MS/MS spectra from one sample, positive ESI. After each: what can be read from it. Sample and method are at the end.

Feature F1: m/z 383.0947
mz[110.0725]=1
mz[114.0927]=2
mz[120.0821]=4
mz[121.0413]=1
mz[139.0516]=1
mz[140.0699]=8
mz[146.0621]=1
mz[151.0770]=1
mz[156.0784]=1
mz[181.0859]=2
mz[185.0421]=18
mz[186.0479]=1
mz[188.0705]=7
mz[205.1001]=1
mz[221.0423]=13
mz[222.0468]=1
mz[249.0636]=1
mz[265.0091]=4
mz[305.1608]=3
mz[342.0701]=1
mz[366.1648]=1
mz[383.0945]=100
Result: No confident match or formula. Observed at 66 s.

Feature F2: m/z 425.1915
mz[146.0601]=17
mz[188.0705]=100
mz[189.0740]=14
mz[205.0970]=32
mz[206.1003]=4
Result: Unknown. Observed at 69 s.

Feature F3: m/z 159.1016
mz[81.0705]=19 = C6H9+
mz[90.9482]=5
mz[95.0860]=10 = C7H11+
mz[97.0652]=100 = C6H9O+
mz[98.0685]=7
mz[99.0808]=26 = C6H11O+
mz[113.9639]=19
mz[114.0916]=13
mz[123.0806]=9
mz[125.0026]=4
mz[128.9508]=13
mz[131.9743]=7
mz[132.0808]=14
mz[135.9454]=6
mz[141.0909]=45 = C8H13O2+
mz[142.0948]=4
mz[146.9613]=8
mz[153.9558]=4
Result: Ion C8H15O3+, likely [M+H]+ of C8H14O3; structure open. (p = 0.98). Observed at 71 s.

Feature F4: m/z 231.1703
mz[81.0713]=14
mz[84.0458]=15
mz[85.0298]=16
mz[86.0970]=95 = C5H12N+
mz[87.1012]=12
mz[95.0506]=16
mz[95.0870]=11
mz[97.0662]=12
mz[98.0614]=20
mz[99.0454]=14
mz[109.0663]=13
mz[111.0809]=25 = C7H11O+
mz[116.0709]=33 = C5H10NO2+
mz[117.0746]=22
mz[125.0614]=12
mz[132.1019]=100 = C6H14NO2+
mz[151.0776]=13
mz[185.0575]=11
mz[185.1647]=23 = C10H21N2O+
mz[186.1152]=15
mz[197.0838]=12
mz[231.1699]=87 = C11H23N2O3+ (precursor)
Result: Ion C11H23N2O3+, likely [M+H]+ of C11H22N2O3; structure open. Class: Carboxylic acids and derivatives. (p = 0.92). Observed at 71 s.

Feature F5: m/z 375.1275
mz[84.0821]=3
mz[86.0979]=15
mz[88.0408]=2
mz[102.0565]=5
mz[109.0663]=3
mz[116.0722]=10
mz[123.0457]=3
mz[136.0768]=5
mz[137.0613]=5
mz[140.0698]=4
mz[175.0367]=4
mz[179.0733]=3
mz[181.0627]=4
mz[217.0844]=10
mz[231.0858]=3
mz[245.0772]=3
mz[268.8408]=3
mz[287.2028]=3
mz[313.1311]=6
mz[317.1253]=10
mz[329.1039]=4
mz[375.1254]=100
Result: No annotation. Observed at 73 s.

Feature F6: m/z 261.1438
mz[84.0450]=38 = C4H6NO+
mz[86.0970]=100 = C5H12N+
mz[87.1002]=6
mz[130.0500]=16 = C5H8NO3+
mz[132.1020]=80 = C6H14NO2+
mz[133.1055]=6
mz[142.0499]=5 = C6H8NO3+
mz[198.1125]=20 = C10H16NO3+
mz[244.1174]=16 = C11H18NO5+
Result: Neutral formula C11H20N2O5 ([M+H]+); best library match gamma-Glutamylleucine, SMILES CC(C)CC(NC(=O)CCC(N)C(=O)O)C(=O)O. No standard was run, so an isomer is possible. Belongs to Organic acids and derivatives / Carboxylic acids and derivatives. Observed at 74 s.

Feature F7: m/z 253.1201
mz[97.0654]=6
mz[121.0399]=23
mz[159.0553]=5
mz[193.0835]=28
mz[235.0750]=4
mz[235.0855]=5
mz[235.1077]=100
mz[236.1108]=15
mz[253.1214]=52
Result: Unknown. Observed at 76 s.

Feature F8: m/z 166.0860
mz[84.9603]=12
mz[85.0654]=4 = C5H9O+
mz[93.0704]=5 = C7H9+
mz[107.0859]=9 = C8H11+
mz[109.0652]=10 = C7H9O+
mz[120.0811]=100 = C8H10N+
mz[121.0844]=10
mz[121.9664]=4
mz[123.0806]=29
mz[124.0839]=6
mz[149.0598]=5 = C9H9O2+
mz[149.0961]=5
mz[166.0858]=5 = C9H12NO2+ (precursor)
Result: Ion C9H12NO2+, likely [M+H]+ of C9H11NO2; structure open. (p = 0.95). Observed at 77 s.
Chance of each structure for C9H11NO2 [M+H]+: Phenylalanine, NC(Cc1ccccc1)C(=O)O, p=22%; none of these, p=78%

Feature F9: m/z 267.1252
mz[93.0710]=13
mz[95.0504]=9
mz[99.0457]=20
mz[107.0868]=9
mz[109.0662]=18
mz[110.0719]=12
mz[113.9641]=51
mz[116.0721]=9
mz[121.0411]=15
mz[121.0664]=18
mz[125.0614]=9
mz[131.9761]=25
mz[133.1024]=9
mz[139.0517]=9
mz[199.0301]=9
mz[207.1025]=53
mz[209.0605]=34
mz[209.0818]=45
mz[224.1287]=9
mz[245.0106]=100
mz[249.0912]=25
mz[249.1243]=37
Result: No confident match or formula. Observed at 78 s.

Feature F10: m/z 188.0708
mz[81.0704]=4
mz[86.0971]=6
mz[93.0713]=5
mz[100.0397]=8 = C4H6NO2+
mz[103.9571]=6
mz[118.0654]=19 = C8H8N+
mz[121.9664]=66
mz[137.0597]=10
mz[142.1228]=6
mz[144.0674]=8
mz[144.0826]=18
mz[144.9822]=9
mz[146.0600]=100 = C9H8NO+
mz[147.0635]=13
mz[155.0703]=4
mz[170.0624]=6
mz[170.1174]=7
mz[173.0809]=9
mz[188.0706]=34 = C11H10NO2+ (precursor)
Result: Composition C11H10NO2+; not identified further. (p = 1.00). Observed at 80 s.

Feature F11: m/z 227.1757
mz[83.0862]=4 = C6H11+
mz[86.0970]=5 = C5H12N+
mz[100.1125]=100 = C6H14N+
mz[101.1158]=7
mz[116.0709]=9 = C5H10NO2+
mz[123.0807]=5
mz[165.0910]=4
mz[209.1648]=30 = C12H21N2O+
mz[210.1682]=5
mz[227.1753]=48 = C12H23N2O2+ (precursor)
Result: Composition C12H23N2O2+; not identified further. (p = 0.98). Observed at 81 s.

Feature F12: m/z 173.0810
mz[81.0705]=40 = C6H9+
mz[83.0497]=22 = C5H7O+
mz[85.0654]=8 = C5H9O+
mz[87.0446]=7 = C4H7O2+
mz[93.0705]=7 = C7H9+
mz[95.0860]=14 = C7H11+
mz[97.0652]=18 = C6H9O+
mz[99.0445]=10 = C5H7O2+
mz[99.0809]=9 = C6H11O+
mz[101.0613]=21
mz[109.0651]=39 = C7H9O+
mz[111.0444]=53 = C6H7O2+
mz[126.0915]=8
mz[127.0755]=29 = C7H11O2+
mz[128.1071]=15
mz[129.0547]=22 = C6H9O3+
mz[137.0598]=46 = C8H9O2+
mz[155.0703]=53 = C8H11O3+
mz[155.1088]=19
mz[156.1039]=10
mz[156.1405]=36
mz[173.0808]=100 = C8H13O4+ (precursor)
Result: Composition C8H13O4+; not identified further. (p = 0.97). Observed at 87 s.

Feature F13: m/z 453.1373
mz[85.0290]=13 = C4H5O2+
mz[97.0298]=5
mz[123.0443]=44 = C7H7O2+
mz[124.0490]=5
mz[139.0390]=100 = C7H7O3+
mz[140.0441]=8
mz[147.0443]=10 = C9H7O2+
mz[151.0411]=5
mz[165.0546]=22 = C9H9O3+
mz[273.0761]=8 = C15H13O5+
mz[291.0859]=13 = C15H15O6+
Result: Ion C21H25O11+, likely [M+H]+ of C21H24O11; structure open. Class: Flavonoids. (p = 0.98). Observed at 95 s.
Chance of each structure for C21H24O11 [M+H]+: Catechin 7-O-glucopyranoside, OCC1OC(Oc2cc(O)c3c(c2)OC(c2ccc(O)c(O)c2)C(O)C3)C(O)C(O)C1O, p=50%; Catechin-5-O-glucoside, OCC1OC(Oc2cc(O)cc3c2CC(O)C(c2ccc(O)c(O)c2)O3)C(O)C(O)C1O, p=17%; Catechin 4'-O-glucopyranoside, OCC1OC(Oc2ccc(C3Oc4cc(O)cc(O)c4CC3O)cc2O)C(O)C(O)C1O, p=7%; Catechin 3'-glucoside, OCC1OC(Oc2cc(C3Oc4cc(O)cc(O)c4CC3O)ccc2O)C(O)C(O)C1O, p=5%; none of these, p=21%

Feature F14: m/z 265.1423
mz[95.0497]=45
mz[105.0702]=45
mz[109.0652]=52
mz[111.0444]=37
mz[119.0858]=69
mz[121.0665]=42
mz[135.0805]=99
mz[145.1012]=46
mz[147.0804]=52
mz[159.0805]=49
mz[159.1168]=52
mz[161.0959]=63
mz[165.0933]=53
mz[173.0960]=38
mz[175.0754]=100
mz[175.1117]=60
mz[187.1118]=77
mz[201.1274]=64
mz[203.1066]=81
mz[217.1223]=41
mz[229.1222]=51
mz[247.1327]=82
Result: Not annotated. Observed at 97 s.

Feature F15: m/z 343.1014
mz[81.0341]=6 = C5H5O+
mz[85.0290]=4 = C4H5O2+
mz[89.0603]=14 = C4H9O2+
mz[109.0288]=5 = C6H5O2+
mz[123.0443]=7 = C7H7O2+
mz[133.0860]=10 = C6H13O3+
mz[140.0468]=7
mz[144.1019]=6
mz[155.0704]=6 = C8H11O3+
mz[165.0548]=4 = C9H9O3+
mz[181.0496]=100 = C9H9O4+
mz[182.0529]=14
mz[193.0496]=9 = C10H9O4+
mz[283.1750]=12
mz[325.0916]=7 = C15H17O8+
Result: Composition C15H19O9+; not identified further. (p = 0.95). Observed at 98 s.
Chance of each structure for C15H20O10 [M+H-H2O]+: COc1cc(C(=O)OCC2OC(O)C(O)C(O)C2O)cc(OC)c1O, p=30%; Benzoic acid + 1O, 2MeO, O-Hex, COc1cc(C(=O)OC2OC(CO)C(O)C(O)C2O)cc(OC)c1O, p=17%; COc1cc(C(=O)OC2C(O)OC(CO)C(O)C2O)cc(OC)c1O, p=4%; none of these, p=49%

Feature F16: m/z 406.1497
mz[87.0446]=7 = C4H7O2+
mz[104.0710]=30 = C4H10NO2+
mz[123.0443]=13 = C7H7O2+
mz[139.0391]=8 = C7H7O3+
mz[147.0440]=5 = C9H7O2+
mz[151.0390]=54 = C8H7O3+
mz[152.0424]=5
mz[165.0547]=6 = C9H9O3+
mz[181.0495]=8 = C9H9O4+
mz[193.0497]=5 = C10H9O4+
mz[285.0755]=5 = C16H13O5+
mz[303.0862]=100 = C16H15O6+
mz[304.0894]=21
mz[347.1674]=5
Result: Ion C20H24NO8+, likely [M+H]+ of C20H23NO8; structure open. Class: Flavonoids. (p = 0.95). Observed at 99 s.
Chance of each structure for C20H23NO8 [M+H]+: O=C(O)CCCNCc1c(O)cc(O)c2c1OC(c1ccc(O)c(O)c1)C(O)C2 (in silico), p=20%; none of these, p=80%

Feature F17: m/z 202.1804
mz[81.0705]=40 = C6H9+
mz[83.0861]=31 = C6H11+
mz[85.0662]=12
mz[93.0704]=15 = C7H9+
mz[95.0860]=15 = C7H11+
mz[97.0651]=13 = C6H9O+
mz[97.1016]=13 = C7H13+
mz[99.0809]=14 = C6H11O+
mz[102.0918]=22
mz[107.0860]=18 = C8H11+
mz[111.0808]=23 = C7H11O+
mz[112.0874]=25
mz[123.1171]=49 = C9H15+
mz[125.0963]=32
mz[139.0754]=45
mz[142.0862]=21
mz[143.1068]=13 = C8H15O2+
mz[146.1175]=15
mz[156.1383]=31 = C9H18NO+
mz[167.0701]=18
mz[184.1333]=29
mz[202.1802]=100 = C11H24NO2+ (precursor)
Result: Composition C11H24NO2+; not identified further. (p = 1.00). Observed at 101 s.

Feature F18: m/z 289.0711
mz[123.0441]=57 = C7H7O2+
mz[139.0388]=100 = C7H7O3+
mz[147.0439]=18 = C9H7O2+
mz[161.0595]=5 = C10H9O2+
mz[165.0545]=17 = C9H9O3+
mz[207.0650]=10 = C11H11O4+
Result: Composition C15H13O6+; not identified further. (p = 0.99). Observed at 103 s.

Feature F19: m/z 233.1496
mz[83.0861]=9 = C6H11+
mz[84.0450]=3 = C4H6NO+
mz[85.0402]=42 = C3H5N2O+
mz[89.0351]=2 = C2H5N2O2+
mz[93.0703]=2 = C7H9+
mz[95.0860]=10 = C7H11+
mz[98.0241]=12 = C4H4NO2+
mz[103.0506]=5 = C3H7N2O2+
mz[109.1015]=4 = C8H13+
mz[115.0505]=16 = C4H7N2O2+
mz[126.1279]=3 = C8H16N+
mz[137.0961]=4 = C9H13O+
mz[154.1226]=32 = C9H16NO+
mz[155.1067]=9 = C9H15O2+
mz[155.1260]=4
mz[157.0859]=4 = C8H13O3+
mz[172.1331]=23 = C9H18NO2+
mz[173.1370]=2
mz[197.1292]=4 = C10H17N2O2+
mz[199.0963]=2
mz[215.1393]=4 = C10H19N2O3+
mz[233.1495]=100 = C10H21N2O4+ (precursor)
Result: Composition C10H21N2O4+; not identified further. (p = 0.99). Observed at 104 s.

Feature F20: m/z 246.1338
mz[85.0290]=23 = C4H5O2+
mz[86.0242]=37 = C3H4NO2+
mz[86.0970]=8 = C5H12N+
mz[99.0809]=5 = C6H11O+
mz[102.0554]=8 = C4H8NO2+
mz[104.0346]=8 = C3H6NO3+
mz[132.0292]=100 = C4H6NO4+
mz[133.0328]=5
mz[187.0966]=5 = C9H15O4+
mz[200.1281]=11 = C10H18NO3+
mz[246.1346]=6 = C11H20NO5+ (precursor)
Result: Ion C11H20NO5+, likely [M+H]+ of C11H19NO5; structure open. Class: Carboxylic acids and derivatives. (p = 0.98). Observed at 105 s.
Chance of each structure for C11H19NO5 [M+H]+: CCCCCC(=O)CC(NCC(=O)O)C(=O)O (in silico), p=20%; none of these, p=80%

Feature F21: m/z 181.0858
mz[81.0705]=18 = C6H9+
mz[93.0704]=48 = C7H9+
mz[95.0496]=61 = C6H7O+
mz[95.0860]=32 = C7H11+
mz[97.0653]=33 = C6H9O+
mz[99.0445]=60 = C5H7O2+
mz[107.0859]=21 = C8H11+
mz[111.0808]=19 = C7H11O+
mz[113.9639]=24
mz[119.0858]=23 = C9H11+
mz[121.0650]=23 = C8H9O+
mz[123.0806]=74
mz[125.0599]=44 = C7H9O2+
mz[135.0805]=70 = C9H11O+
mz[136.0756]=19
mz[137.0962]=34 = C9H13O+
mz[139.0515]=25
mz[153.0909]=20 = C9H13O2+
mz[161.0647]=62
mz[163.0753]=100 = C10H11O2+
mz[165.0910]=43
mz[181.0861]=73 = C10H13O3+ (precursor)
Result: Composition C10H13O3+; not identified further. (p = 1.00). Observed at 113 s.

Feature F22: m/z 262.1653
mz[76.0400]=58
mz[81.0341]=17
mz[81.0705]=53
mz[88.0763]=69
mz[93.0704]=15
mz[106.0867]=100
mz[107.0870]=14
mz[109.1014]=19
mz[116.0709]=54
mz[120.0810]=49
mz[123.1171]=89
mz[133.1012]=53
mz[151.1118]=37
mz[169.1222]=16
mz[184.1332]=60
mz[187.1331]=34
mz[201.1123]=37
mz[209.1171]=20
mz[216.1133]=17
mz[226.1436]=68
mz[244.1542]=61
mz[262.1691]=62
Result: Unknown. Observed at 113 s.

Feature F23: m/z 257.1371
mz[95.0497]=5 = C6H7O+
mz[98.9758]=5
mz[99.0445]=5 = C5H7O2+
mz[105.0703]=17 = C8H9+
mz[109.0651]=5 = C7H9O+
mz[111.0807]=4 = C7H11O+
mz[116.0709]=5
mz[123.0807]=5
mz[133.0649]=63 = C9H9O+
mz[134.0683]=7
mz[137.0598]=100 = C8H9O2+
mz[138.0630]=10
mz[153.0546]=8 = C8H9O3+
mz[163.0752]=8 = C10H11O2+
mz[165.0910]=39 = C10H13O2+
mz[166.0946]=5
mz[175.0756]=5 = C11H11O2+
mz[181.0856]=5 = C10H13O3+
mz[183.1016]=8 = C10H15O3+
mz[185.0809]=18 = C9H13O4+
mz[221.1168]=4 = C13H17O3+
mz[223.0543]=5
Result: Ion C13H21O5+, likely [M+H]+ of C13H20O5; structure open. (p = 0.97). Observed at 113 s.
Chance of each structure for C13H20O5 [M+H]+: 2-[4-(3-Hydroxypropyl)-2-methoxyphenoxy]-1,3-propanediol, COc1cc(CCCO)ccc1OC(CO)CO, p=18%; none of these, p=82%

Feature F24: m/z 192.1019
mz[91.0547]=1 = C7H7+
mz[93.0704]=2 = C7H9+
mz[95.0497]=1 = C6H7O+
mz[99.0446]=1 = C5H7O2+
mz[105.0703]=3 = C8H9+
mz[107.0859]=2 = C8H11+
mz[119.0858]=1 = C9H11+
mz[123.0807]=1
mz[123.9647]=1
mz[131.0856]=1 = C10H11+
mz[133.0649]=4 = C9H9O+
mz[133.1013]=4 = C10H13+
mz[135.0443]=1 = C8H7O2+
mz[135.0805]=11 = C9H11O+
mz[147.0805]=1 = C10H11O+
mz[150.0914]=2 = C9H12NO+
mz[151.1117]=1
mz[161.0597]=6 = C10H9O2+
mz[175.1117]=2
mz[178.0863]=1 = C10H12NO2+
mz[179.0339]=2
mz[192.1019]=100 = C11H14NO2+ (precursor)
Result: Composition C11H14NO2+; not identified further. (p = 0.99). Observed at 114 s.

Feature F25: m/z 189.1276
mz[91.0547]=3 = C7H7+
mz[105.0703]=6 = C8H9+
mz[107.0860]=3 = C8H11+
mz[119.0857]=12 = C9H11+
mz[121.9664]=5
mz[131.0856]=5 = C10H11+
mz[133.0649]=3 = C9H9O+
mz[133.1012]=5 = C10H13+
mz[143.0856]=4 = C11H11+
mz[145.1012]=22 = C11H13+
mz[146.1045]=3
mz[147.0802]=5 = C10H11O+
mz[147.1169]=23 = C11H15+
mz[148.1201]=3
mz[156.0934]=22 = C12H12+•
mz[157.0968]=3
mz[159.1168]=10 = C12H15+
mz[167.9768]=3
mz[171.1168]=52 = C13H15+
mz[172.1202]=9
mz[174.1039]=4
mz[189.1274]=100 = C13H17O+ (precursor)
Result: Composition C13H17O+; not identified further. (p = 1.00). Observed at 117 s.

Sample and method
Species named by the depositors: Homo sapiens
Mass spectrometer: Q Exactive
Preparation in this study: Swabs extracted in solvent and analysed by LC-MS/MS on a Q Exactive.
Material: car surface swab
Area: driver
Study: MS Group 3 through 3
